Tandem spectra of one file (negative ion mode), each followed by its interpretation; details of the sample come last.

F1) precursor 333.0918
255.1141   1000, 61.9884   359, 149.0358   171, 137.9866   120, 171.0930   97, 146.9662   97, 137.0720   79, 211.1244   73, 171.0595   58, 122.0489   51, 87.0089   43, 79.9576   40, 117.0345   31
Ion formula C16H17N2O4S-; adduct and structure open. RT = 2.6 min Collision energy 77.
Peak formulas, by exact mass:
- 87.0089 C3H3O3-
- 137.0720 C7H9N2O-
- 137.9866 C2H4NO4S-
- 149.0358 C7H5N2O2-
- 171.0595 C7H11N2OS-
- 171.0930 C11H11N2-
- 211.1244 C14H15N2-
- 255.1141 C15H15N2O2- loss of CH2O2S

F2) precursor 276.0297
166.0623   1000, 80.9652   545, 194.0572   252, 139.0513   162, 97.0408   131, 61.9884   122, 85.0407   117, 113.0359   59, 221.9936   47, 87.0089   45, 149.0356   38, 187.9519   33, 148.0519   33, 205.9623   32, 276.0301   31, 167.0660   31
Ion formula C8H10N3O6S-; adduct and structure open. Likely class: Carboxylic acids and derivatives. RT = 2.6 min Collision energy 77.
Peak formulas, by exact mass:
- 80.9652 HO3S-
- 85.0407 C3H5N2O-
- 87.0089 C3H3O3-
- 97.0408 C4H5N2O-
- 113.0359 C4H5N2O2-
- 139.0513 C6H7N2O2-
- 166.0623 C7H8N3O2-
- 194.0572 C8H8N3O3- loss of H2O3S
- 276.0301 C8H10N3O6S- precursor

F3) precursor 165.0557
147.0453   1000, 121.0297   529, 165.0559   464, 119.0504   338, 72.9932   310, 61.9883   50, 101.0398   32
Ion formula C9H9O3-; adduct and structure open. RT = 2.6 min Collision energy 77.
Peak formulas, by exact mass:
- 72.9932 C2HO3- loss of C7H8
- 119.0504 C8H7O- loss of CH2O2
- 121.0297 C7H5O2- loss of C2H4O
- 147.0453 C9H7O2- loss of H2O

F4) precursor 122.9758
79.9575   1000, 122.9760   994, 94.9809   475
Ion C2H3O4S-, likely [M-H]- of C2H4O4S; structure open. Likely class: Organic sulfonic acids and derivatives. RT = 2.6 min Collision energy 77.
Chance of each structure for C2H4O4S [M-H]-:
- Sulfoacetaldehyde, O=CCS(=O)(=O)O 48%
- oxirane-2-sulfonic acid, O=S(=O)(O)C1CO1 4%
- other 48%
Peak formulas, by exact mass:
- 94.9809 CH3O3S- loss of CO
- 122.9760 C2H3O4S- precursor

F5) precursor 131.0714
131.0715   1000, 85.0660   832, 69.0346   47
Ion formula C6H11O3-; adduct and structure open. RT = 2.6 min Collision energy 77.
Peak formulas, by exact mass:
- 69.0346 C4H5O- loss of C2H6O2
- 85.0660 C5H9O- loss of CH2O2
- 131.0715 C6H11O3- precursor

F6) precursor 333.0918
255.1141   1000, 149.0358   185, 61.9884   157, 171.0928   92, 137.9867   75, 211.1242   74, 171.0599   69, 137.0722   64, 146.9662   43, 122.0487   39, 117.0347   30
Ion formula C16H17N2O4S-; adduct and structure open. RT = 2.7 min Collision energy 77.
Peak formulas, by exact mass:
- 137.0722 C7H9N2O-
- 137.9867 C2H4NO4S-
- 149.0358 C7H5N2O2-
- 171.0599 C7H11N2OS-
- 171.0928 C11H11N2-
- 211.1242 C14H15N2-
- 255.1141 C15H15N2O2- loss of CH2O2S

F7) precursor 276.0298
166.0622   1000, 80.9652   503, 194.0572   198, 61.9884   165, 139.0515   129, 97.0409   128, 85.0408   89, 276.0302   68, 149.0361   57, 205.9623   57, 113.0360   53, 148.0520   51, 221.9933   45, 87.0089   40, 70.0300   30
Ion formula C8H10N3O6S-; adduct and structure open. Likely class: Carboxylic acids and derivatives. RT = 2.7 min Collision energy 77.
Peak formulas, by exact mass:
- 80.9652 HO3S-
- 85.0408 C3H5N2O-
- 97.0409 C4H5N2O-
- 113.0360 C4H5N2O2-
- 139.0515 C6H7N2O2-
- 148.0520 C7H6N3O-
- 149.0361 C7H5N2O2-
- 166.0622 C7H8N3O2-
- 194.0572 C8H8N3O3- loss of H2O3S
- 276.0302 C8H10N3O6S- precursor

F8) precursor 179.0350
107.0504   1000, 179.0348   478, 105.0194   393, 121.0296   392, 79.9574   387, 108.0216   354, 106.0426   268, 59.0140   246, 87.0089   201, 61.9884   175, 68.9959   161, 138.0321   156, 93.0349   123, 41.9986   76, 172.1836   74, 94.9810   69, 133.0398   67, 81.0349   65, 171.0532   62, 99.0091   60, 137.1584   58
Ion formula C9H7O4-; adduct and structure open. RT = 2.7 min Collision energy 77.
Peak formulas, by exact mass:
- 59.0140 C2H3O2-
- 81.0349 C5H5O- loss of C4H2O3
- 87.0089 C3H3O3- loss of C6H4O
- 93.0349 C6H5O- loss of C3H2O3
- 99.0091 C4H3O3- loss of C5H4O
- 106.0426 C7H6O-•
- 107.0504 C7H7O- loss of C2O3
- 108.0216 C6H4O2-•
- 121.0296 C7H5O2- loss of C2H2O2
- 138.0321 C7H6O3-•
- 179.0348 C9H7O4- precursor

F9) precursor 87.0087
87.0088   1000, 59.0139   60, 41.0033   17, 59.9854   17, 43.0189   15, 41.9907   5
Ion formula C3H3O3-; adduct and structure open. RT = 2.7 min Collision energy 77.
Peak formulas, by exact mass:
- 41.0033 C2HO- loss of CH2O2
- 43.0189 C2H3O- loss of CO2
- 59.0139 C2H3O2- loss of CO
- 87.0088 C3H3O3- precursor

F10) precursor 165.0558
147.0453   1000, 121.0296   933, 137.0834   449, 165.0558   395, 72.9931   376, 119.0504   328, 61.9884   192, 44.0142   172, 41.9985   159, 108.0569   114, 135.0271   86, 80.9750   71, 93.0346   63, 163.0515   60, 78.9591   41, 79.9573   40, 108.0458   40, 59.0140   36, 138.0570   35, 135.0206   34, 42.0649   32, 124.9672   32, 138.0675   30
Ion formula C9H9O3-; adduct and structure open. RT = 2.7 min Collision energy 77.
Peak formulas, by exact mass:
- 72.9931 C2HO3- loss of C7H8
- 93.0346 C6H5O- loss of C3H4O2
- 119.0504 C8H7O- loss of CH2O2
- 121.0296 C7H5O2- loss of C2H4O
- 147.0453 C9H7O2- loss of H2O

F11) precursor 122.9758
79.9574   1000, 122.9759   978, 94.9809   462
Ion C2H3O4S-, likely [M-H]- of C2H4O4S; structure open. Likely class: Organic sulfonic acids and derivatives. RT = 2.7 min Collision energy 77.
Chance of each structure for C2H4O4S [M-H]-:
- Sulfoacetaldehyde, O=CCS(=O)(=O)O 48%
- oxirane-2-sulfonic acid, O=S(=O)(O)C1CO1 4%
- other 48%
Peak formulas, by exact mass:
- 94.9809 CH3O3S- loss of CO
- 122.9759 C2H3O4S- precursor

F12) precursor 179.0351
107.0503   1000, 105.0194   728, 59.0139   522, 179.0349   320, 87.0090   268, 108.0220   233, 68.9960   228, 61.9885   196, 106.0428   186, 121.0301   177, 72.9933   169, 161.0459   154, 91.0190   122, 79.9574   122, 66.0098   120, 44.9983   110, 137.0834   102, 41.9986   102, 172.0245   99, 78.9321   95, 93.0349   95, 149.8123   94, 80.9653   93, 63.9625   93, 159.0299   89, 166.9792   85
Ion formula C9H7O4-; adduct and structure open. RT = 2.8 min Collision energy 77.
Peak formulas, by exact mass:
- 44.9983 CHO2-
- 59.0139 C2H3O2-
- 72.9933 C2HO3-
- 87.0090 C3H3O3- loss of C6H4O
- 93.0349 C6H5O- loss of C3H2O3
- 106.0428 C7H6O-•
- 107.0503 C7H7O- loss of C2O3
- 108.0220 C6H4O2-•
- 121.0301 C7H5O2- loss of C2H2O2
- 179.0349 C9H7O4- precursor

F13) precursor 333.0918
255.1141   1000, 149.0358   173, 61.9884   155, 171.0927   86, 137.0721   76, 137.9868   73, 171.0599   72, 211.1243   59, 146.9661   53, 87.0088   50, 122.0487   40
Ion formula C16H17N2O4S-; adduct and structure open. RT = 2.8 min Collision energy 77.
Peak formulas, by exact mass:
- 87.0088 C3H3O3-
- 137.0721 C7H9N2O-
- 137.9868 C2H4NO4S-
- 149.0358 C7H5N2O2-
- 171.0599 C7H11N2OS-
- 171.0927 C11H11N2-
- 211.1243 C14H15N2-
- 255.1141 C15H15N2O2- loss of CH2O2S

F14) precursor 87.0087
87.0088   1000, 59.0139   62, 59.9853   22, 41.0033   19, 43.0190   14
Ion formula C3H3O3-; adduct and structure open. RT = 2.8 min Collision energy 77.
Peak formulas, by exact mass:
- 41.0033 C2HO- loss of CH2O2
- 43.0190 C2H3O- loss of CO2
- 59.0139 C2H3O2- loss of CO
- 87.0088 C3H3O3- precursor

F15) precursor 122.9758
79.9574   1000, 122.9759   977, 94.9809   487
Ion C2H3O4S-, likely [M-H]- of C2H4O4S; structure open. Likely class: Organic sulfonic acids and derivatives. RT = 2.8 min Collision energy 77.
Chance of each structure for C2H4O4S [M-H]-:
- Sulfoacetaldehyde, O=CCS(=O)(=O)O 48%
- oxirane-2-sulfonic acid, O=S(=O)(O)C1CO1 4%
- other 48%
Peak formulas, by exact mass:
- 94.9809 CH3O3S- loss of CO
- 122.9759 C2H3O4S- precursor

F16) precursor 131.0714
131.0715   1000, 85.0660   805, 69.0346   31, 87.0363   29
Ion formula C6H11O3-; adduct and structure open. RT = 2.8 min Collision energy 77.
Peak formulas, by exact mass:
- 85.0660 C5H9O- loss of CH2O2
- 131.0715 C6H11O3- precursor

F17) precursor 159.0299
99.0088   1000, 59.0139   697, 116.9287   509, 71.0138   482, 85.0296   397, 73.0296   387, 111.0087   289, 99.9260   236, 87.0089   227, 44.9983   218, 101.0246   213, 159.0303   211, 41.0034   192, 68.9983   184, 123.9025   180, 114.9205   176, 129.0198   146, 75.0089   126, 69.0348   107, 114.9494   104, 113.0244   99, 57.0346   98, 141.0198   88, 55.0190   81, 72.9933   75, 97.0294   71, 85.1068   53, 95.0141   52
Ion formula C6H7O5-; adduct and structure open. RT = 2.9 min Collision energy 77.
Peak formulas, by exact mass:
- 41.0034 C2HO-
- 44.9983 CHO2-
- 55.0190 C3H3O-
- 57.0346 C3H5O-
- 59.0139 C2H3O2-
- 68.9983 C3HO2- loss of C3H6O3
- 69.0348 C4H5O- loss of C2H2O4
- 71.0138 C3H3O2- loss of C3H4O3
- 72.9933 C2HO3- loss of C4H6O2
- 73.0296 C3H5O2- loss of C3H2O3
- 75.0089 C2H3O3- loss of C4H4O2
- 85.0296 C4H5O2- loss of C2H2O3
- 87.0089 C3H3O3- loss of C3H4O2
- 95.0141 C5H3O2- loss of CH2O2 + H2O
- 97.0294 C5H5O2- loss of CH2O3
- 99.0088 C4H3O3- loss of C2H4O2
- 101.0246 C4H5O3- loss of C2H2O2
- 111.0087 C5H3O3- loss of CH4O2
- 113.0244 C5H5O3- loss of CH2O2
- 129.0198 C5H5O4- loss of CH2O
- 141.0198 C6H5O4- loss of H2O
- 159.0303 C6H7O5- precursor

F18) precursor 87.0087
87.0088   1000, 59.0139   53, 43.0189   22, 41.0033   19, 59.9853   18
Ion formula C3H3O3-; adduct and structure open. RT = 2.9 min Collision energy 77.
Peak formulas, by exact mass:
- 41.0033 C2HO- loss of CH2O2
- 43.0189 C2H3O- loss of CO2
- 59.0139 C2H3O2- loss of CO
- 87.0088 C3H3O3- precursor

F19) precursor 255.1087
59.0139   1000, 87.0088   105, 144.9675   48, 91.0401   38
Tentative composition C9H19O8-. RT = 2.9 min Collision energy 77.
Peak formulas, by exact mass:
- 59.0139 C2H3O2-
- 87.0088 C3H3O3-

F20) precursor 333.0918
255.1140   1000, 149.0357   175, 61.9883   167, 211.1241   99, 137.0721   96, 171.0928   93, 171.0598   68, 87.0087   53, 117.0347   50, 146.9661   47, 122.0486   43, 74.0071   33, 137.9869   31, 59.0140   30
Ion formula C16H17N2O4S-; adduct and structure open. RT = 2.9 min Collision energy 77.
Peak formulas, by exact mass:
- 87.0087 C3H3O3-
- 117.0347 C8H5O-
- 137.0721 C7H9N2O-
- 149.0357 C7H5N2O2-
- 171.0598 C7H11N2OS-
- 171.0928 C11H11N2-
- 211.1241 C14H15N2-
- 255.1140 C15H15N2O2- loss of CH2O2S

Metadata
Organism: Mus musculus
Acquired on: Thermo orbitrap exploris 240
Time: 24 h
Genotype: MBC knockout
Material: differentiated brown adipocytes
Treatment: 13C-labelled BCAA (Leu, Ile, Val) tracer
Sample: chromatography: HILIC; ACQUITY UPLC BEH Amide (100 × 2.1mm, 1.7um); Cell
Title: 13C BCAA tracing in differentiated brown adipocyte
